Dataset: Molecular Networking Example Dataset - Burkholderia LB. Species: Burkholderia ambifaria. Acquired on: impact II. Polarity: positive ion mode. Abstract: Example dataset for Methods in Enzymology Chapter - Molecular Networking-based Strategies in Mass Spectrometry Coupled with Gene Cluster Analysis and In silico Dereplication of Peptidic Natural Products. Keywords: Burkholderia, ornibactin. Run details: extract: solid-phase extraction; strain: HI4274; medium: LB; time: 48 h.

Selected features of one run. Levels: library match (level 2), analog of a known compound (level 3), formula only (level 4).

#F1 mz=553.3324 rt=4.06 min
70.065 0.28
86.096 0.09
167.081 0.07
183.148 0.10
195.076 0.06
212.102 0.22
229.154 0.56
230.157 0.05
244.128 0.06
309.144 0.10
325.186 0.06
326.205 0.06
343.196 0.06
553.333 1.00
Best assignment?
Likely formula C26H44N6O7 ([M+H]+, ion C26H45N6O7+). Likely class: Polypeptides.
Assigned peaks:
  553.333 C26H45N6O7+ precursor
  343.196 C15H27N4O5+
  326.205 C16H28N3O4+
  325.186 C15H25N4O4+
  309.144 C15H21N2O5+
  244.128 C10H18N3O4+
  229.154 C11H21N2O3+
  212.102 C9H14N3O3+
  195.076 C9H11N2O3+
  183.148 C10H19N2O+
  167.081 C8H11N2O2+
  86.096 C5H12N+
  70.065 C4H8N+

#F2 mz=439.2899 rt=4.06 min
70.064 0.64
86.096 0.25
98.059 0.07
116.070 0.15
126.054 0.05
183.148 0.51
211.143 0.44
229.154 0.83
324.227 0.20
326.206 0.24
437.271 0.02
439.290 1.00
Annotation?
Likely formula C22H38N4O5 ([M+H]+, ion C22H39N4O5+). Likely class: Polypeptides.
Assigned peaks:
  439.290 C22H39N4O5+ precursor
  326.206 C16H28N3O4+ loss of C6H11NO
  324.227 C17H30N3O3+ loss of C5H9NO2
  229.154 C11H21N2O3+
  211.143 C11H19N2O2+
  183.148 C10H19N2O+
  126.054 C6H8NO2+
  116.070 C5H10NO2+
  98.059 C5H8NO+
  86.096 C5H12N+
  70.064 C4H8N+
Ranked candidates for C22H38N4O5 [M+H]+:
  4% CC(C)CC(N)C(=O)N1CCCC1C(=O)N1CCCC1C(=O)NC(CC(C)C)C(=O)O
  4% CCC(C)C(NC(=O)C1CCCN1C(=O)C1CCCN1C(=O)C(N)CC(C)C)C(=O)O (in silico)
  3% CCC(C)C(N)C(=O)N1CCCC1C(=O)N1CCCC1C(=O)NC(C(=O)O)C(C)CC (in silico)
  3% CCC(C)C(N)C(=O)N1CCCC1C(=O)N1CCCC1C(=O)NC(CC(C)C)C(=O)O (in silico)
  86% other

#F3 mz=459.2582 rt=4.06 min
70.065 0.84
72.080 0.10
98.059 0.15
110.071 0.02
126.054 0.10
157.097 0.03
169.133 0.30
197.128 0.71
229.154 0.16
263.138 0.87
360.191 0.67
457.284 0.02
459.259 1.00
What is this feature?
Likely formula C24H34N4O5 ([M+H]+, ion C24H35N4O5+). Likely class: Polypeptides.
Assigned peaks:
  459.259 C24H35N4O5+ precursor
  360.191 C19H26N3O4+ loss of C5H9NO
  263.138 C14H19N2O3+ loss of C10H16N2O2
  229.154 C11H21N2O3+
  197.128 C10H17N2O2+
  169.133 C9H17N2O+
  126.054 C6H8NO2+
  98.059 C5H8NO+
  72.080 C4H10N+
  70.065 C4H8N+
Ranked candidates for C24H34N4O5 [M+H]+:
  22% CC(C)C(N)C(=O)N1CCCC1C(=O)N1CCCC1C(=O)NC(Cc1ccccc1)C(=O)O (in silico)
  78% other

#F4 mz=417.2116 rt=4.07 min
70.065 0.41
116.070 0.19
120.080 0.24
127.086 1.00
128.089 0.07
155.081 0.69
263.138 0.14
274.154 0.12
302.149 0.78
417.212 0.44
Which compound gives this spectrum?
Likely formula C21H28N4O5 ([M+H]+, ion C21H29N4O5+). Likely class: Polypeptides.
Assigned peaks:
  417.212 C21H29N4O5+ precursor
  302.149 C16H20N3O3+ loss of C5H9NO2
  274.154 C15H20N3O2+ loss of C6H9NO3
  263.138 C14H19N2O3+ loss of C7H10N2O2
  155.081 C7H11N2O2+
  127.086 C6H11N2O+
  120.080 C8H10N+
  116.070 C5H10NO2+
  70.065 C4H8N+
Ranked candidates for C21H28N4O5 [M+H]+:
  21% NCC(=O)N1CCCC1C(=O)NC(Cc1ccccc1)C(=O)N1CCCC1C(=O)O (in silico)
  79% other

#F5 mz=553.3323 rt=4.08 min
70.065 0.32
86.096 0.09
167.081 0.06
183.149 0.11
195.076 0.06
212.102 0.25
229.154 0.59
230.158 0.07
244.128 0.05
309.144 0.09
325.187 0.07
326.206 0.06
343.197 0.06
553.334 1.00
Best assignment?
Likely formula C26H44N6O7 ([M+H]+, ion C26H45N6O7+). Likely class: Polypeptides.
Assigned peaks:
  553.334 C26H45N6O7+ precursor
  326.206 C16H28N3O4+
  325.187 C15H25N4O4+
  309.144 C15H21N2O5+
  244.128 C10H18N3O4+
  229.154 C11H21N2O3+
  212.102 C9H14N3O3+
  195.076 C9H11N2O3+
  183.149 C10H19N2O+
  167.081 C8H11N2O2+
  86.096 C5H12N+
  70.065 C4H8N+

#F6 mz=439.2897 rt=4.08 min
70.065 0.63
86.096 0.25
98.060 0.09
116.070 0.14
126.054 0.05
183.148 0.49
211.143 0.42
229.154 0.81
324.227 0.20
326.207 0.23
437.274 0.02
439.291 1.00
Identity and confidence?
Likely formula C22H38N4O5 ([M+H]+, ion C22H39N4O5+). Likely class: Polypeptides.
Assigned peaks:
  439.291 C22H39N4O5+ precursor
  326.207 C16H28N3O4+ loss of C6H11NO
  324.227 C17H30N3O3+ loss of C5H9NO2
  229.154 C11H21N2O3+
  211.143 C11H19N2O2+
  183.148 C10H19N2O+
  126.054 C6H8NO2+
  116.070 C5H10NO2+
  98.060 C5H8NO+
  86.096 C5H12N+
  70.065 C4H8N+
Ranked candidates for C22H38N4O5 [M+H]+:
  4% CC(C)CC(N)C(=O)N1CCCC1C(=O)N1CCCC1C(=O)NC(CC(C)C)C(=O)O
  4% CCC(C)C(NC(=O)C1CCCN1C(=O)C1CCCN1C(=O)C(N)CC(C)C)C(=O)O (in silico)
  3% CCC(C)C(N)C(=O)N1CCCC1C(=O)N1CCCC1C(=O)NC(C(=O)O)C(C)CC (in silico)
  3% CCC(C)C(N)C(=O)N1CCCC1C(=O)N1CCCC1C(=O)NC(CC(C)C)C(=O)O (in silico)
  86% other

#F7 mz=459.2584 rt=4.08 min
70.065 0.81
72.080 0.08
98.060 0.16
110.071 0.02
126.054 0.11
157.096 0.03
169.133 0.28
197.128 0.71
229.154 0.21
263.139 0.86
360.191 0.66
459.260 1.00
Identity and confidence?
Likely formula C24H34N4O5 ([M+H]+, ion C24H35N4O5+). Likely class: Polypeptides.
Assigned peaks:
  459.260 C24H35N4O5+ precursor
  360.191 C19H26N3O4+ loss of C5H9NO
  263.139 C14H19N2O3+ loss of C10H16N2O2
  229.154 C11H21N2O3+
  197.128 C10H17N2O2+
  169.133 C9H17N2O+
  126.054 C6H8NO2+
  98.060 C5H8NO+
  72.080 C4H10N+
  70.065 C4H8N+
Ranked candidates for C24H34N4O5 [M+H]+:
  22% CC(C)C(N)C(=O)N1CCCC1C(=O)N1CCCC1C(=O)NC(Cc1ccccc1)C(=O)O (in silico)
  78% other

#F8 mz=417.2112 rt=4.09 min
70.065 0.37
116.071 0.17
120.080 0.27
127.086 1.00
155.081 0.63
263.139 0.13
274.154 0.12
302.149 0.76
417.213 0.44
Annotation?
Likely formula C21H28N4O5 ([M+H]+, ion C21H29N4O5+).
Assigned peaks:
  417.213 C21H29N4O5+ precursor
  302.149 C16H20N3O3+ loss of C5H9NO2
  274.154 C15H20N3O2+ loss of C6H9NO3
  263.139 C14H19N2O3+ loss of C7H10N2O2
  155.081 C7H11N2O2+
  127.086 C6H11N2O+
  120.080 C8H10N+
  116.071 C5H10NO2+
  70.065 C4H8N+
Ranked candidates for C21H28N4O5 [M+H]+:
  21% NCC(=O)N1CCCC1C(=O)NC(Cc1ccccc1)C(=O)N1CCCC1C(=O)O (in silico)
  79% other

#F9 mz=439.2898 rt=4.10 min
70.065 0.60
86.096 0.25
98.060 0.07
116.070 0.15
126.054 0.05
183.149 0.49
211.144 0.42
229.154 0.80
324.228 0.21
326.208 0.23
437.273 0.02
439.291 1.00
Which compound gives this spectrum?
Likely formula C22H38N4O5 ([M+H]+, ion C22H39N4O5+).
Assigned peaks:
  439.291 C22H39N4O5+ precursor
  324.228 C17H30N3O3+ loss of C5H9NO2
  229.154 C11H21N2O3+
  211.144 C11H19N2O2+
  183.149 C10H19N2O+
  126.054 C6H8NO2+
  116.070 C5H10NO2+
  98.060 C5H8NO+
  86.096 C5H12N+
  70.065 C4H8N+
Ranked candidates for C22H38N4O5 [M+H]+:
  4% CC(C)CC(N)C(=O)N1CCCC1C(=O)N1CCCC1C(=O)NC(CC(C)C)C(=O)O
  4% CCC(C)C(NC(=O)C1CCCN1C(=O)C1CCCN1C(=O)C(N)CC(C)C)C(=O)O (in silico)
  3% CCC(C)C(N)C(=O)N1CCCC1C(=O)N1CCCC1C(=O)NC(C(=O)O)C(C)CC (in silico)
  3% CCC(C)C(N)C(=O)N1CCCC1C(=O)N1CCCC1C(=O)NC(CC(C)C)C(=O)O (in silico)
  86% other

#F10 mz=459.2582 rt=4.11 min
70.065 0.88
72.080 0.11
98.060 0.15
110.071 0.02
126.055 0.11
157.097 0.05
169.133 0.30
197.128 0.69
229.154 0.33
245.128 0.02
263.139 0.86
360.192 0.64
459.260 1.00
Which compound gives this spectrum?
Likely formula C24H34N4O5 ([M+H]+, ion C24H35N4O5+). Likely class: Polypeptides.
Assigned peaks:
  459.260 C24H35N4O5+ precursor
  360.192 C19H26N3O4+ loss of C5H9NO
  263.139 C14H19N2O3+ loss of C10H16N2O2
  229.154 C11H21N2O3+
  197.128 C10H17N2O2+
  169.133 C9H17N2O+
  157.097 C7H13N2O2+
  126.055 C6H8NO2+
  98.060 C5H8NO+
  72.080 C4H10N+
  70.065 C4H8N+
Ranked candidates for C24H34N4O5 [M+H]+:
  22% CC(C)C(N)C(=O)N1CCCC1C(=O)N1CCCC1C(=O)NC(Cc1ccccc1)C(=O)O (in silico)
  78% other

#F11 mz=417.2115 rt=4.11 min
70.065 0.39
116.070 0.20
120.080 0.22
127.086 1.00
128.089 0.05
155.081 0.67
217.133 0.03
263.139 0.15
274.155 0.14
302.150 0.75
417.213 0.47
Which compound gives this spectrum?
Likely formula C21H28N4O5 ([M+H]+, ion C21H29N4O5+). Likely class: Polypeptides.
Assigned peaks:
  417.213 C21H29N4O5+ precursor
  302.150 C16H20N3O3+ loss of C5H9NO2
  274.155 C15H20N3O2+ loss of C6H9NO3
  263.139 C14H19N2O3+ loss of C7H10N2O2
  155.081 C7H11N2O2+
  127.086 C6H11N2O+
  120.080 C8H10N+
  116.070 C5H10NO2+
  70.065 C4H8N+
Ranked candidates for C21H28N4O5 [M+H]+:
  21% NCC(=O)N1CCCC1C(=O)NC(Cc1ccccc1)C(=O)N1CCCC1C(=O)O (in silico)
  79% other

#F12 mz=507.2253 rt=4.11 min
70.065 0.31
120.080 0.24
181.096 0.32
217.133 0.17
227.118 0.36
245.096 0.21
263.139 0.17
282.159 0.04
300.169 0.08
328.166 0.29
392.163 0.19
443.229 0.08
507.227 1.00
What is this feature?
Likely formula C24H34N4O6S ([M+H]+, ion C24H35N4O6S+). Likely class: Polypeptides.
Assigned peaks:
  507.227 C24H35N4O6S+ precursor
  392.163 C19H26N3O4S+ loss of C5H9NO2
  300.169 C17H22N3O2+
  282.159 C17H20N3O+
  263.139 C14H19N2O3+
  217.133 C13H17N2O+
  181.096 C9H13N2O2+
  120.080 C8H10N+
  70.065 C4H8N+
Ranked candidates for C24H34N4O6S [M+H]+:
  11% CS(=O)CCC(N)C(=O)N1CCCC1C(=O)NC(Cc1ccccc1)C(=O)N1CCCC1C(=O)O (in silico)
  89% other

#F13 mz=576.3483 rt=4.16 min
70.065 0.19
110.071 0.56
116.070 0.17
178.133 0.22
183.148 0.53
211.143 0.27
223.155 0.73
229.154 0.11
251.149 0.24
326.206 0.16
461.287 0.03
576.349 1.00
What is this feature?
Likely formula C28H45N7O6 ([M+H]+, ion C28H46N7O6+). Likely class: Polypeptides.
Assigned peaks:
  576.349 C28H46N7O6+ precursor
  229.154 C11H21N2O3+
  211.143 C11H19N2O2+
  183.148 C10H19N2O+
  178.133 C10H16N3+
  116.070 C5H10NO2+
  110.071 C5H8N3+
  70.065 C4H8N+
Ranked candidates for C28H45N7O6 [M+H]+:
  30% CC(C)CC(NC(=O)C1CCCN1C(=O)C(CC(C)C)NC(=O)C(N)Cc1cnc[nH]1)C(=O)N1CCCC1C(=O)O
  4% CC(C)CC(N)C(=O)NC(Cc1cnc[nH]1)C(=O)N1CCCC1C(=O)NC(CC(C)C)C(=O)N1CCCC1C(=O)O (in silico)
  66% other

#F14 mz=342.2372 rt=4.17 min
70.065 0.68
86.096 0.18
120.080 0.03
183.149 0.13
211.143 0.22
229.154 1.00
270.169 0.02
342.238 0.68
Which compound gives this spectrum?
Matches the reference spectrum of diprotin A. Formula C17H31N3O4, ion [M+H]+, structure C(=O)(C(N)C(C)CC)N1CCCC1C(=O)NC(C(=O)O)C(C)CC. A positional isomer or stereoisomer could give the same spectrum.
Assigned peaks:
  342.238 C17H32N3O4+ precursor
  229.154 C11H21N2O3+ loss of C6H11NO
  211.143 C11H19N2O2+ loss of C6H13NO2
  183.149 C10H19N2O+ loss of C7H13NO3
  86.096 C5H12N+
  70.065 C4H8N+

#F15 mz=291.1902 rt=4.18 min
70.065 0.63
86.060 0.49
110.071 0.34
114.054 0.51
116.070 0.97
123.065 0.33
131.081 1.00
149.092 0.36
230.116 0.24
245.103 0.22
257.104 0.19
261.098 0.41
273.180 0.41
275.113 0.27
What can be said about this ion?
Likely formula C13H26N2O5 ([M+H]+, ion C13H27N2O5+). Likely class: Carboxylic acids and derivatives.
Assigned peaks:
  273.180 C13H25N2O4+ loss of H2O
  149.092 C5H13N2O3+ loss of C8H14O2
  131.081 C5H11N2O2+ loss of C8H16O3
  123.065 C4H11O4+ loss of C9H16N2O
  116.070 C5H10NO2+ loss of C8H17NO3
  114.054 C5H8NO2+ loss of C8H19NO3
  86.060 C4H8NO+
  70.065 C4H8N+

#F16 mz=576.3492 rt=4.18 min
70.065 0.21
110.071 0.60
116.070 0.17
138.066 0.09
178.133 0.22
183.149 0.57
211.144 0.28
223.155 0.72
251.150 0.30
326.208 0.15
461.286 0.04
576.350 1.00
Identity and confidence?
Likely formula C28H45N7O6 ([M+H]+, ion C28H46N7O6+). Likely class: Polypeptides.
Assigned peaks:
  576.350 C28H46N7O6+ precursor
  211.144 C11H19N2O2+
  183.149 C10H19N2O+
  178.133 C10H16N3+
  138.066 C6H8N3O+
  116.070 C5H10NO2+
  110.071 C5H8N3+
  70.065 C4H8N+
Ranked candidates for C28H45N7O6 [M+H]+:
  30% CC(C)CC(NC(=O)C1CCCN1C(=O)C(CC(C)C)NC(=O)C(N)Cc1cnc[nH]1)C(=O)N1CCCC1C(=O)O
  4% CC(C)CC(N)C(=O)NC(Cc1cnc[nH]1)C(=O)N1CCCC1C(=O)NC(CC(C)C)C(=O)N1CCCC1C(=O)O (in silico)
  66% other

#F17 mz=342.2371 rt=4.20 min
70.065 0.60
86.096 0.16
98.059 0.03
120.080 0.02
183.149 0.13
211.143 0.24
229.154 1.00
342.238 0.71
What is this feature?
Neutral formula C17H31N3O4 ([M+H]+); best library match diprotin A, SMILES C(=O)(NC(C(=O)O)C(C)CC)C1CCCN1C(=O)C(N)C(C)CC. A positional isomer or stereoisomer could give the same spectrum. (Organic acids and derivatives > Carboxylic acids and derivatives).
Assigned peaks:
  342.238 C17H32N3O4+ precursor
  229.154 C11H21N2O3+ loss of C6H11NO
  211.143 C11H19N2O2+ loss of C6H13NO2
  183.149 C10H19N2O+ loss of C7H13NO3
  98.059 C5H8NO+
  86.096 C5H12N+
  70.065 C4H8N+

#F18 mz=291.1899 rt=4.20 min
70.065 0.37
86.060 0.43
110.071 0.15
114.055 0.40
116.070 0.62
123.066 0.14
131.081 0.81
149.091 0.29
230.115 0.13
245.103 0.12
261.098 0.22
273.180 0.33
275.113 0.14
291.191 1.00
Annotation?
Likely formula C13H26N2O5 ([M+H]+, ion C13H27N2O5+). Likely class: Carboxylic acids and derivatives.
Assigned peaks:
  291.191 C13H27N2O5+ precursor
  273.180 C13H25N2O4+ loss of H2O
  149.091 C5H13N2O3+ loss of C8H14O2
  131.081 C5H11N2O2+ loss of C8H16O3
  123.066 C4H11O4+ loss of C9H16N2O
  116.070 C5H10NO2+ loss of C8H17NO3
  114.055 C5H8NO2+ loss of C8H19NO3
  86.060 C4H8NO+
  70.065 C4H8N+

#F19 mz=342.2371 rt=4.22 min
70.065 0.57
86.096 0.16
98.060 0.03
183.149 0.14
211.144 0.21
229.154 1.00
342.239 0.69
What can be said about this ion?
Putatively diprotin A (C17H31N3O4, [M+H]+): CCC(C)C(N)C(=O)N1CCCC1C(=O)NC(C(=O)O)C(C)CC Isomers are not excluded. (Organic acids and derivatives / Carboxylic acids and derivatives).
Assigned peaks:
  342.239 C17H32N3O4+ precursor
  229.154 C11H21N2O3+ loss of C6H11NO
  211.144 C11H19N2O2+ loss of C6H13NO2
  183.149 C10H19N2O+ loss of C7H13NO3
  98.060 C5H8NO+
  86.096 C5H12N+
  70.065 C4H8N+

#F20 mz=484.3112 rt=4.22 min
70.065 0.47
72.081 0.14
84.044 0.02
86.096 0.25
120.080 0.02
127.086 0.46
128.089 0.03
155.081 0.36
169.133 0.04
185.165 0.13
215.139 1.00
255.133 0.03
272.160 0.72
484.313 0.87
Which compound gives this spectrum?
Likely formula C23H41N5O6 ([M+H]+, ion C23H42N5O6+). Likely class: Polypeptides.
Assigned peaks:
  484.313 C23H42N5O6+ precursor
  272.160 C12H22N3O4+
  215.139 C10H19N2O3+
  185.165 C10H21N2O+
  169.133 C9H17N2O+
  155.081 C7H11N2O2+
  127.086 C6H11N2O+
  86.096 C5H12N+
  72.081 C4H10N+
  70.065 C4H8N+
Ranked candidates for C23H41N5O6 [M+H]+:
  47% CC(C)CC(NC(=O)C(N)C(C)C)C(=O)NCC(=O)N1CCCC1C(=O)NC(C(=O)O)C(C)C
  4% CCC(C)C(NC(=O)C(N)C(C)C)C(=O)NCC(=O)N1CCCC1C(=O)NC(C(=O)O)C(C)C (in silico)
  4% CCC(C)C(N)C(=O)NC(C(=O)NCC(=O)N1CCCC1C(=O)NC(C(=O)O)C(C)C)C(C)C (in silico)
  45% other
